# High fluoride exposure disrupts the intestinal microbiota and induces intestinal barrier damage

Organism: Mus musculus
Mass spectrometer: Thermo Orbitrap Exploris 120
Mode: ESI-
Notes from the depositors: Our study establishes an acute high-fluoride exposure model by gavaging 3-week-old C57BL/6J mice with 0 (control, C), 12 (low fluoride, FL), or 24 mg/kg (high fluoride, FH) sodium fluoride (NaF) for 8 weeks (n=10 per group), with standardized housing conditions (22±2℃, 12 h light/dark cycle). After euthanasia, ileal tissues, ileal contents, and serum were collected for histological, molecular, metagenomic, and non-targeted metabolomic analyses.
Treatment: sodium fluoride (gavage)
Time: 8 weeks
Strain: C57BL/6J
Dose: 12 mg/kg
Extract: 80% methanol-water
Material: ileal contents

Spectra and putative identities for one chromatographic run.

{"spectrum": "F1", "retention_time_s": 131, "precursor_charge": "1-", "energy": 30, "prec_mz": 117.0190, "msms": {"59.0138": [5.46, "C2H3O2- (C2H2O2 lost)"], "73.0293": [100.00, "C3H5O2- (CO2 lost)"], "74.0248": 3.73, "99.0086": [15.33, "C4H3O3- (H2O lost)"], "117.0191": [80.91, "C4H5O4- precursor"]}}
ID: The ion is C4H5O4-.

{"spectrum": "F2", "retention_time_s": 131, "precursor_charge": "1-", "energy": 30, "prec_mz": 218.1029, "msms": {"71.0138": [9.48, "C3H3O2-"], "71.0501": [3.35, "C4H7O- from *C(C)(C)CO"], "80.9651": 4.93, "88.0403": [100.00, "C3H6NO2-"], "116.0720": [2.13, "C5H10NO2-"], "127.8700": 40.23, "130.8886": 2.20, "146.0820": [60.35, "C6H12NO3- from *NC(=O)C(O)C(C)(C)CO"], "188.1105": 3.07, "218.1026": [37.60, "C9H16NO5- precursor"]}}
ID: Putatively pantothenic acid (C9H17NO5, [M-H]-): CC(C)(CO)C(O)C(=O)NCCC(=O)O Regioisomers cannot be ruled out by MS2. Compound class: Organooxygen compounds.

{"spectrum": "F3", "retention_time_s": 132, "precursor_charge": "1-", "energy": 30, "prec_mz": 309.1085, "msms": {"101.9413": 8.33, "127.0509": [20.46, "C5H7N2O2-"], "128.0351": [100.00, "C5H6NO3-"], "145.9313": 9.59, "146.9383": 15.66, "162.8387": 27.64, "167.0461": [17.76, "C7H7N2O3-"], "174.8780": 22.33, "180.0661": [61.72, "C9H10NO3-"], "218.8680": 29.54, "220.0063": 45.14, "263.9956": 18.05, "282.0053": 10.05, "291.0978": [24.22, "C14H15N2O5- (H2O lost)"]}}
ID: Glutamyltyrosine, NC(CCC(=O)NC(Cc1ccc(O)cc1)C(=O)O)C(=O)O or a close isomer (C14H18N2O6, [M-H]-). Likely class: Carboxylic acids and derivatives.
Ranked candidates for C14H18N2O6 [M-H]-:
- Glutamyltyrosine, NC(CCC(=O)NC(Cc1ccc(O)cc1)C(=O)O)C(=O)O (22%)
- alpha-Glutamyl-Tyrosine, NC(CCC(=O)O)C(=O)NC(Cc1ccc(O)cc1)C(=O)O (5%)
- tyrosylglutamic acid, NC(Cc1ccc(O)cc1)C(=O)NC(CCC(=O)O)C(=O)O (3%)
- other (70%)

{"spectrum": "F4", "retention_time_s": 134, "precursor_charge": "1-", "energy": 30, "prec_mz": 87.0086, "msms": {"41.0033": [1.82, "C2HO- (CH2O2 lost)"], "41.9984": 0.50, "43.0189": [6.00, "C2H3O- (CO2 lost)"], "59.0138": [0.54, "C2H3O2- (CO lost)"], "87.0086": [100.00, "C3H3O3- precursor"]}}
ID: The ion is C3H3O3-.

{"spectrum": "F5", "retention_time_s": 134, "precursor_charge": "1-", "energy": 30, "prec_mz": 89.0242, "msms": {"41.0033": [1.76, "C2HO- (CH4O2 lost)"], "43.0189": [13.79, "C2H3O- (CH2O2 lost)"], "59.0138": [2.40, "C2H3O2- (CH2O lost)"], "60.9930": [10.14, "CHO3- (C2H4 lost)"], "71.0137": [0.71, "C3H3O2- (H2O lost)"], "87.0086": 0.53, "89.0242": [100.00, "C3H5O3- precursor"]}}
ID: The ion is C3H5O3-. May be an in-source fragment.
